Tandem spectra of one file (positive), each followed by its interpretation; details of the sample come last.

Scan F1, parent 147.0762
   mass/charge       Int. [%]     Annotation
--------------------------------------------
       84.0442            100 C4H6NO+ (CH5NO2 lost)
       84.0806             18
       85.0475              2
       85.0646              2
      101.0708              4 C4H9N2O+ (CH2O2 lost)
      102.0548             19 C4H8NO2+ (CH3NO lost)
      130.0497             74 C5H8NO3+ (NH3 lost)
      130.0860              9
      131.0532              3
      147.0760              5    precursor
Result: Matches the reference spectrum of Glutamine. Formula C5H10N2O3, ion [M+H]+, structure NC(=O)CCC(N)C(=O)O. Class: Carboxylic acids and derivatives. RT 15 s.

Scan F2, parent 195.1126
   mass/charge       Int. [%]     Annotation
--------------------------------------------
       55.0545             32        C4H7+
       59.0493              6       C3H7O+
       73.0283              3
       77.0054              3
       83.0490             19       C5H7O+
       95.0602             60      C5H7N2+
       98.0962              2
      101.0595            100 C5H9O2+ (C5H6N2 lost)
      102.0628              3
      109.9585             26
      124.0391              3
      153.9481              7
      171.9586              8
      172.9517              3
      174.1483              2
      176.1541             10
      178.0858              7 C10H12NO2+ (NH3 lost)
      195.1125             54    precursor
Result: Ion formula C10H15N2O2+; adduct and structure open. Confidence 0.97. RT 17 s.

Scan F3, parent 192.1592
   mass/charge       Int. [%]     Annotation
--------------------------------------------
       59.0493              3       C3H7O+
       98.0963             15 C6H12N+ (C3H10O3 lost)
      114.0911              2 C6H12NO+ (C3H10O2 lost)
      116.1068              8 C6H14NO+ (C3H8O2 lost)
      138.1274              1 C9H16N+ (3 H2O lost)
      156.1380             14 C9H18NO+ (2 H2O lost)
      174.1486             60 C9H20NO2+ (H2O lost)
      175.1521              3
      192.1591            100    precursor
Result: Neutral formula C9H21NO3 ([M+H]+); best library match Triisopropanolamine, SMILES CC(O)CN(CC(C)O)CC(C)O. Regioisomers cannot be ruled out by MS2. RT 17 s.

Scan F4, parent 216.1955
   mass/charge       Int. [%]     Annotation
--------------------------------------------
       57.0701              1
       70.0650              1
       74.0963              3      C4H12N+
       76.0756             20     C3H10NO+
       84.0806              1
       85.0646              2       C5H9O+
      116.0704              1
      116.1068             36     C6H14NO+
      117.1101              1
      123.1166              2 C9H15+ (C3H11NO2 lost)
      139.0722              1
      160.1331              2 C8H18NO2+ (C4H8 lost)
      175.0572              1
      216.1954            100    precursor
Result: C12H26NO2+; most likely C12H25NO2 as [M+H]+. No structure assigned. Confidence 0.99. RT 17 s.
Possible structures for C12H25NO2 [M+H]+ (probability): 1-(2-hydroxypropyl)-2,2,6,6-tetramethylpiperidin-4-ol, CC(O)CN1C(C)(C)CC(O)CC1(C)C: 30%; 1-(3-hydroxypropyl)-2,2,6,6-tetramethylpiperidin-4-ol, CC1(C)CC(O)CC(C)(C)N1CCCO (in silico): 8%; 1-(2-methoxyethyl)-2,2,6,6-tetramethylpiperidin-4-ol, COCCN1C(C)(C)CC(O)CC1(C)C: 4%; other: 58%

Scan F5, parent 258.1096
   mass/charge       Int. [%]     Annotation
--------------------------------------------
       60.0809              2      C3H10N+
       84.0443              2
       86.0962              6      C5H12N+
      104.1068            100     C5H14NO+
      105.1100              3
      124.9996              8     C2H6O4P+
      155.0676              2
      171.0624              6
      175.1521              5
      184.0732              7 C5H15NO4P+ (C3H6O2 lost)
      231.0647              3
      258.1090             29    precursor
Result: Level 2: Glycero-3-phosphocholine | C8H21NO6P | [M]+ | C[N+](C)(C)CCOP(=O)(O)OCC(O)CO. Compound class: Lipids and lipid-like molecules / Glycerophospholipids. RT 18 s.

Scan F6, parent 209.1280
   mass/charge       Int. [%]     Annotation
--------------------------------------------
       55.0545             34        C4H7+
       59.0492              5       C3H7O+
       83.0490             23       C5H7O+
       85.0283             16      C4H5O2+
      101.0596             95      C5H9O2+
      109.0759             83      C6H9N2+
      124.0393              6 C6H6NO2+ (C5H11N lost)
      129.0179              5
      144.0654              5
      145.0494             12
      147.0285              5
      149.0233              7
      150.0547              5 C8H8NO2+ (C3H9N lost)
      151.0388              7
      154.0494              4
      163.0748              4 C10H11O2+ (CH6N2 lost)
      167.0696              6
      168.0651             73
      176.9713              4
      191.0697             11
      192.0650             39
      209.1284            100    precursor
Result: Ion formula C11H17N2O2+; adduct and structure open. Confidence 0.96. RT 23 s.

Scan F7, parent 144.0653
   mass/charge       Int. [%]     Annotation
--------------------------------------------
       55.0181              9 C3H3O+ (C3H7NO2 lost)
       55.0545              9 C4H7+ (C2H3NO3 lost)
       62.0601             19 C2H8NO+ (C4H2O2 lost)
       70.0651              8 C4H8N+ (C2H2O3 lost)
       71.0491              7 C4H7O+ (C2H3NO2 lost)
       72.0443             14 C3H6NO+ (C3H4O2 lost)
       84.0443              8 C4H6NO+ (C2H4O2 lost)
       84.0806             12
       84.9595             47
       90.0547             11 C3H8NO2+ (C3H2O lost)
       98.0599            100 C5H8NO+ (CH2O2 lost)
       98.0962              7
       99.0439             15 C5H7O2+ (CH3NO lost)
      102.0548             22 C4H8NO2+ (C2H2O lost)
      102.9700             14
      113.0292              5
      120.9807              8
      121.9659             12
      122.0190             46
      126.0369              6
      126.0547             16 C6H8NO2+ (H2O lost)
      144.0649             57    precursor
Result: Ion formula C6H10NO3+; adduct and structure open. Confidence 0.95. RT 24 s.

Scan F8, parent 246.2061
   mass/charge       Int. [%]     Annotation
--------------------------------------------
       62.0601              5      C2H8NO+
       72.0807              1      C4H10N+
       73.0282              6      C3H5O2+
       81.0698              2        C6H9+
       84.0806              1      C5H10N+
       85.0646              1       C5H9O+
       86.0962              5      C5H12N+
      102.0911             24     C5H12NO+
      103.0750              1     C5H11O2+
      106.0861              9    C4H12NO2+
      123.1163              3       C9H15+
      129.0905              1     C7H13O2+
      130.0856              2    C6H12NO2+
      143.1177              1
      146.1172             16    C7H16NO2+
      151.0724              7
      152.0754              1
      176.9715              2
      194.9824              1
      204.9660              1
      222.9749              2
      246.2058            100    precursor
Result: Ion formula C13H28NO3+; adduct and structure open. Confidence 0.94. RT 26 s.

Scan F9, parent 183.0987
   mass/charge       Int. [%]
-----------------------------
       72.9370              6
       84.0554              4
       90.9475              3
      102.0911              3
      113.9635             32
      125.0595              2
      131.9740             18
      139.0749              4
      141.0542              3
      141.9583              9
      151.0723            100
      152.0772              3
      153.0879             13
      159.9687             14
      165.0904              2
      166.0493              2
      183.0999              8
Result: Ion formula C6H11N6O+; adduct and structure open. May be an in-source fragment. Confidence 0.92. RT 27 s.

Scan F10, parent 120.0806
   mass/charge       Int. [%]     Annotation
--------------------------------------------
       60.0446              2
       65.0386              3 C5H5+ (C3H5N lost)
       74.0599              1
       79.0542              2 C6H7+ (C2H3N lost)
       91.0541              6 C7H7+ (CH3N lost)
       92.0493             17 C6H6N+ (C2H4 lost)
       93.0697             11 C7H9+ (HCN lost)
       95.0490              1
      103.0540             17 C8H7+ (NH3 lost)
      104.0575              1
      110.0599              1
      120.0805            100    precursor
Result: Ion formula C8H10N+; adduct and structure open. Confidence 1.00. RT 28 s.

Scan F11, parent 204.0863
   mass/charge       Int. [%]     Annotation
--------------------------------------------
       60.0446              8      C2H6NO+
       86.0599             76      C4H8NO+
       86.0962            100      C5H12N+
       87.0439             17      C4H7O2+
       87.0996             10
      100.0754             16     C5H10NO+
      101.0231              9      C4H5O3+
      128.9505             11
      132.1016             28 C6H14NO2+ (C2O3 lost)
      140.0703             94 C7H10NO2+ (CH2O2 + H2O lost)
      144.0654              8 C6H10NO3+ (C2H4O2 lost)
      144.1015             10
      146.9612             16
      157.1327              9
      158.1174             16
      160.0750              8
      168.0652             83 C8H10NO3+ (2 H2O lost)
      172.1328             62
      176.9717             12
      185.9887              9
      186.0757             50 C8H12NO4+ (H2O lost)
      186.1123             11
Result: C8H14NO5+; most likely C8H13NO5 as [M+H]+. No structure assigned. Likely class: Carboxylic acids and derivatives. Confidence 0.95. RT 28 s.
Possible structures for C8H13NO5 [M+H]+ (probability): 4-(3-carboxypropylamino)-4-oxobutanoic acid, O=C(O)CCCNC(=O)CCC(=O)O (in silico): 18%; other: 82%

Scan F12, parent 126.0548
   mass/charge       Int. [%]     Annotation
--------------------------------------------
       53.0388              1 C4H5+ (C2H3NO2 lost)
       67.0542              1 C5H7+ (CHNO2 lost)
       71.0491              1 C4H7O+ (C2HNO lost)
       79.0543              1
       80.0493              3 C5H6N+ (CH2O2 lost)
       81.0333              5 C5H5O+ (CH3NO lost)
       81.0697              2
       83.0490              1 C5H7O+ (HNCO lost)
       84.0441              1 C4H6NO+ (C2H2O lost)
       84.9595             10
       85.0282              1 C4H5O2+ (C2H3N lost)
       85.0507              1
       85.0647              1
       97.0760              1
       98.0599              2 C5H8NO+ (CO lost)
       99.0439              1 C5H7O2+ (HCN lost)
      102.9701              2
      108.0442             18 C6H6NO+ (H2O lost)
      109.0282             11 C6H5O2+ (NH3 lost)
      109.0647              1
      110.0234              1 C5H4NO2+ (CH4 lost)
      126.0547            100    precursor
Result: C6H8NO2+; most likely C6H7NO2 as [M+H]+. No structure assigned. Likely class: Phenols. Confidence 0.93. RT 33 s.
Possible structures for C6H7NO2 [M+H]+ (probability): 4-aminobenzene-1,3-diol, Nc1ccc(O)cc1O: 14%; 4-Aminocatechol, Nc1ccc(O)c(O)c1: 12%; 3-aminobenzene-1,2-diol, Nc1cccc(O)c1O: 7%; 2-aminobenzene-1,3-diol, Nc1c(O)cccc1O: 5%; aminohydroquinone, Nc1cc(O)ccc1O: 4%; other: 58%

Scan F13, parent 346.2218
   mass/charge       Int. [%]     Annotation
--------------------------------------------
       62.0602              4      C2H8NO+
       72.0805              3
       81.0696              5        C6H9+
       84.0806              4      C5H10N+
       85.0647              3
       95.0484              2
      101.0233              3
      102.0912             85     C5H12NO+
      123.0439              3
      123.1166             17       C9H15+
      128.1069              3
      145.0491              6      C6H9O4+
      184.1689              4    C11H22NO+
      189.0755              8     C8H13O5+
      206.1019             11    C8H16NO5+
      232.0579             12
      246.1331             44   C11H20NO5+
      247.1360              4
      329.2109              3
      346.2214            100    precursor
Result: C17H32NO6+; most likely C17H31NO6 as [M+H]+. No structure assigned. Confidence 0.99. RT 37 s.
Possible structures for C17H31NO6 [M+H]+ (probability): CC1(C)CC(O)CC(C)(C)N1CCOC(=O)CCC(=O)OCCO (in silico): 16%; COC(=O)CC(OCCN1C(C)(C)CC(O)CC1(C)C)C(=O)OC: 3%; other: 81%

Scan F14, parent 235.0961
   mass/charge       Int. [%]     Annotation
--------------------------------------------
       98.0599             11
      102.0548             16
      139.0388             13 C7H7O3+ (C6H8O lost)
      144.0654             28
      150.0771             20
      157.1007              9 C12H13+ (CH2O4 lost)
      159.1164             13
      161.0957             18 C11H13O+ (C2H2O3 lost)
      172.0964             79
      174.0668              8
      175.0750             24 C11H11O2+ (C2H4O2 lost)
      175.1111             15
      179.1065              9 C11H15O2+ (C2O2 lost)
      185.0593             10 C12H9O2+ (CH6O2 lost)
      185.0956              9
      189.0908             32 C12H13O2+ (CH2O2 lost)
      189.1269             11
      191.0699             33 C11H11O3+ (C2H4O lost)
      207.0645             13 C11H11O4+ (C2H4 lost)
      208.0137             17
      217.0854            100 C13H13O3+ (H2O lost)
      235.0964             96    precursor
Result: C13H15O4+; most likely C13H14O4 as [M+H]+. No structure assigned. Confidence 0.93. RT 39 s.

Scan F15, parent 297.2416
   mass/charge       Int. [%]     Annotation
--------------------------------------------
       67.0542             46        C5H7+
       69.0699             47        C5H9+
       71.0854             58       C5H11+
       81.0698             63        C6H9+
       83.0854             34       C6H11+
       93.0698             34        C7H9+
       95.0853             67       C7H11+
       97.1012             24       C7H13+
       99.0804             46      C6H11O+
      107.0855             29       C8H11+
      109.1009             37       C8H13+
      121.1010             30       C9H13+
      135.1166             31      C10H15+
      136.0759             35
      147.1168             33      C11H15+
      163.1478             26      C12H19+
      164.0926             25
      165.0959             24
      232.9280             75
      250.9382             62
      256.2634             57
      279.2314            100 C18H31O2+ (H2O lost)
Result: Ion formula C18H33O3+; adduct and structure open. Confidence 1.00. RT 40 s.

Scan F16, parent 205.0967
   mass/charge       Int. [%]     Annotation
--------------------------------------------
      118.0650              3 C8H8N+ (C3H5NO2 lost)
      128.9505              4
      129.0545              3
      132.0807              3 C9H10N+ (C2H3NO2 lost)
      140.9819              2
      141.9785              2
      144.0806              8 C10H10N+ (CH3NO2 lost)
      146.0598             47 C9H8NO+ (C2H5NO lost)
      146.9610              4
      147.0630              2
      158.0813              2
      159.0914              5 C10H11N2+ (CH2O2 lost)
      170.0595              3 C11H8NO+ (H2O + NH3 lost)
      176.9717              5
      177.0903              3
      188.0349              8
      188.0703            100 C11H10NO2+ (NH3 lost)
      189.0741              7
      194.9826              2
      205.0991              6    precursor
Result: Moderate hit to Tryptophan, NC(Cc1c[nH]c2ccccc12)C(=O)O; C11H12N2O2 as [M+H]+. The formula is firmer than the structure. Ambiguous: O=C(O)CNCc1c[nH]c2ccccc12 fits too. Belongs to Indoles and derivatives. RT 44 s.

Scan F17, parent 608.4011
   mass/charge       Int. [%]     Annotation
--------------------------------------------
       58.0653             21       C3H8N+
       86.0598             14      C4H8NO+
      100.1120             19      C6H14N+
      114.0547             38     C5H8NO2+
      157.0967             43   C7H13N2O2+
      175.1066             15   C7H15N2O3+
      186.1104              6
      194.1173            100   C11H16NO2+
      195.1213              9
      212.1286             17   C11H18NO3+
      213.1603              8  C11H21N2O2+
      255.1706              5  C13H23N2O3+
      271.1661             16
      283.1660              8
      340.2229             11  C17H30N3O4+
      368.2548             12
      439.2013              9
      453.3064             71  C23H41N4O5+
      454.3108              8
      481.3009             68  C24H41N4O6+
      495.2691             10
      608.4006             35    precursor
Result: C31H54N5O7+; most likely C31H53N5O7 as [M+H]+. No structure assigned. Likely class: Peptidomimetics. Confidence 1.00. RT 45 s.
Possible structures for C31H53N5O7 [M+H]+ (probability): CCC(C)C1NC(=O)C2CCCN2C(=O)C(C(C)CC)OC(=O)CCNC(=O)C(C)N(C)C(=O)C(C(C)CC)N(C)C1=O: 7%; CCC(C)C1N=C(O)C2CCCN2C(=O)C(CC(C)C)OC(=O)CCN=C(O)C(C)N(C)C(=O)C(C(C)CC)N(C)C1=O: 6%; other: 87%

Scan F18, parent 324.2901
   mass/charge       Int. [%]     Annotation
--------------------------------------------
       57.0701              6        C4H9+
       62.0602            100      C2H8NO+
       67.0543              5        C5H7+
       69.0699             11        C5H9+
       71.0854             12       C5H11+
       81.0697             12        C6H9+
       83.0854              6       C6H11+
       93.0696              9        C7H9+
       95.0854             19       C7H11+
       97.1011              5       C7H13+
      109.1010             13       C8H13+
      121.1012             10       C9H13+
      135.1169              5      C10H15+
      149.1319              5      C11H17+
      163.1477              5      C12H19+
      168.0651              4
      195.0794              4
      210.0750             13
      265.2500              5
      276.9946             13
      284.2935              5
      324.2908             19    precursor
Result: [M+H]+ of NAE 18:2, C20H37NO2 (rule-based lipid annotation). Double-bond position and branching are not determined. RT 45 s.

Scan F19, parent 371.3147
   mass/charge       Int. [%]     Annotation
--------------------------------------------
       55.0544             11        C4H7+
       57.0701             18        C4H9+
       69.0698              3        C5H9+
       71.0855             23       C5H11+
       83.0491              7
       90.0547              3
       95.0853              3
       97.1011             13
      101.0596             41      C5H9O2+
      111.0439             39      C6H7O2+
      115.0863              3
      123.0802              3
      129.0544             77      C6H9O3+
      130.0578              3
      141.0653              5
      147.0649            100     C6H11O4+
      148.0682              3
      165.1271              4
      182.0809              3
      282.1686              3
      300.1797              3
Result: Level 3: C22H42O4 | [M+H]+ | Di(2-ethylhexyl) adipate or isomer | C(CC)(CCCC)COC(=O)CCCCC(=O)OCC(CC)CCCC. Compound class: Fatty Acyls. RT 45 s.

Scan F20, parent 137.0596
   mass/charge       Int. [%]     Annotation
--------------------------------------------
       53.0388             10 C4H5+ (C4H4O2 lost)
       67.0543              4 C5H7+ (C3H2O2 lost)
       71.0491              7 C4H7O+ (C4H2O lost)
       79.0541              6 C6H7+ (C2H2O2 lost)
       81.0334              4 C5H5O+ (C3H4O lost)
       81.0698             14 C6H9+ (C2O2 lost)
       91.0541             14 C7H7+ (CH2O2 lost)
       94.0287              3
       95.0490              5 C6H7O+ (C2H2O lost)
       95.0855              4
      108.0441              5
      109.0282             48 C6H5O2+ (C2H4 lost)
      109.0646             17 C7H9O+ (CO lost)
      109.1009              3
      110.0314              3
      110.0598              5
      114.9707             11
      119.0491             10 C8H7O+ (H2O lost)
      120.0442             30
      127.0388             47
      128.0421              3
      137.0593            100    precursor
Result: Ion formula C8H9O2+; adduct and structure open. Confidence 1.00. RT 46 s.

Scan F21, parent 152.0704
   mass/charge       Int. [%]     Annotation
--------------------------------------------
       67.0543              7 C5H7+ (C3H3NO2 lost)
       79.0541             13 C6H7+ (C2H3NO2 lost)
       81.0697              6 C6H9+ (C2HNO2 lost)
       83.0490             12 C5H7O+ (C3H3NO lost)
       88.0041              6
       88.0230             20
       93.0698              7 C7H9+ (CHNO2 lost)
       97.0283              9 C5H5O2+ (C3H5N lost)
       97.0647              6 C6H9O+ (C2HNO lost)
      107.0490             12 C7H7O+ (CH3NO lost)
      107.0854             12
      110.0599            100 C6H8NO+ (C2H2O lost)
      111.0439             22 C6H7O2+ (C2H3N lost)
      111.9681             10
      125.0594             21 C7H9O2+ (HCN lost)
      125.0704              6
      129.9782              6
      134.0598              7 C8H8NO+ (H2O lost)
      135.0437              8 C8H7O2+ (NH3 lost)
      135.0801              6
      136.0391             37 C7H6NO2+ (CH4 lost)
      152.0701             47    precursor
Result: Ion formula C8H10NO2+; adduct and structure open. Confidence 1.00. RT 47 s.

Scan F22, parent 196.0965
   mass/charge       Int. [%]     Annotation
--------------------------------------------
       81.0698              6        C6H9+
       95.0490              3       C6H7O+
      109.0646              6 C7H9O+ (C3H5NO2 lost)
      112.0755              4 C6H10NO+ (C4H4O2 lost)
      113.9635             15
      122.0961              3 C8H12N+ (C2H2O3 lost)
      131.9740             11
      133.0647              3 C9H9O+ (CH5NO2 lost)
      136.0390              3 C7H6NO2+ (C3H8O lost)
      137.0595             15 C8H9O2+ (C2H5NO lost)
      150.0908              6 C9H12NO+ (CH2O2 lost)
      151.0752              5 C9H11O2+ (CH3NO lost)
      153.0905              3 C9H13O2+ (HNCO lost)
      154.0492              4 C7H8NO3+ (C3H6 lost)
      154.0856              3 C8H12NO2+ (C2H2O lost)
      155.0331              3
      163.0723              7
      165.0880              8
      177.0542              3
      178.0859             23 C10H12NO2+ (H2O lost)
      179.0695             10 C10H11O3+ (NH3 lost)
      196.0964            100    precursor
Result: Ion formula C10H14NO3+; adduct and structure open. Confidence 0.99. RT 52 s.

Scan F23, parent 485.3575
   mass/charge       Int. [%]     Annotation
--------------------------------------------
       81.0696              2
       84.0807              6      C5H10N+
      102.0912             95     C5H12NO+
      103.0945              3
      123.1166              7       C9H15+
      128.1067              7     C7H14NO+
      162.0758              2
      184.1693             49    C11H22NO+
      185.1726              3
      202.1070              9    C9H16NO4+
      302.1955             14   C15H28NO5+
      324.2154              3
      345.2376              3
      385.2687             10  C20H37N2O5+
      485.3576            100    precursor
Result: C26H49N2O6+; most likely C26H48N2O6 as [M+H]+. No structure assigned. Likely class: Piperidines. Confidence 0.98. RT 55 s.
Possible structures for C26H48N2O6 [M+H]+ (probability): CC1(C)CC(OC(=O)CCC(=O)OC2CC(C)(C)N(CCO)C(C)(C)C2)CC(C)(C)N1CCO: 49%; CCON1C(C)(C)CC(OC(=O)CCC(=O)OC2CC(C)(C)N(OCC)C(C)(C)C2)CC1(C)C: 5%; other: 46%

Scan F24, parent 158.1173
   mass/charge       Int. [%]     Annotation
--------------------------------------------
       55.9346             20
       69.0698              8 C5H9+ (C3H7NO2 lost)
       84.0443              9 C4H6NO+ (C4H10O lost)
       86.0598             11 C4H8NO+ (C4H8O lost)
       95.0854             24 C7H11+ (CH5NO2 lost)
       97.0074              7
       97.0646             12 C6H9O+ (C2H7NO lost)
       98.0598              8 C5H8NO+ (C3H8O lost)
       99.0439             17 C5H7O2+ (C3H9N lost)
      106.9917              8
      112.0756              6 C6H10NO+ (C2H6O lost)
      113.0594             18 C6H9O2+ (C2H7N lost)
      125.0023             29
      125.9607              6
      128.9505             22
      135.9452             13
      139.9818             10
      140.1067            100 C8H14NO+ (H2O lost)
      141.0544              7
      146.9609             23
      153.9555             12
      158.1171             44    precursor
Result: Ion formula C8H16NO2+; adduct and structure open. Confidence 0.92. RT 56 s.

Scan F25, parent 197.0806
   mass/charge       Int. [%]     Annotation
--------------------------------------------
       81.0697              8        C6H9+
       97.0282             13      C5H5O2+
      100.0391              9
      109.0646              9 C7H9O+ (C3H4O3 lost)
      111.0802             14 C7H11O+ (C3H2O3 lost)
      115.0388             21 C5H7O3+ (C5H6O lost)
      125.0231             42 C6H5O3+ (C4H8O lost)
      125.0595             31 C7H9O2+ (C3H4O2 lost)
      135.0802             10 C9H11O+ (CH2O3 lost)
      137.0595             20 C8H9O2+ (C2H4O2 lost)
      139.0388             37 C7H7O3+ (C3H6O lost)
      139.0751             25 C8H11O2+ (C2H2O2 lost)
      142.0496             42
      151.0751              8 C9H11O2+ (CH2O2 lost)
      153.0907            100 C9H13O2+ (CO2 lost)
      156.1016             13
      171.1011              9
      178.0859             11
      179.0699             16 C10H11O3+ (H2O lost)
      180.1015             31
      181.0856             53
      197.0804             39    precursor
Result: Ion formula C10H13O4+; adduct and structure open. Confidence 0.99. RT 64 s.

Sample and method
Source: Alternaria
Acquired on: Q Exactive
Preparation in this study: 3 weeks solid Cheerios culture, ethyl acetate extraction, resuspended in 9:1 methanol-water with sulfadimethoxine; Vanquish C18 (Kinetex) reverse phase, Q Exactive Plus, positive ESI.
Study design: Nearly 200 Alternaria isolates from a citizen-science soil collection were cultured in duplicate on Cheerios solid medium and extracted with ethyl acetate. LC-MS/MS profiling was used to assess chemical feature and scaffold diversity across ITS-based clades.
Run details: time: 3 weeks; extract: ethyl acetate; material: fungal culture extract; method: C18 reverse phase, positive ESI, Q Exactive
Data set: Chemical and Genetic Fungal Diversity
MassIVE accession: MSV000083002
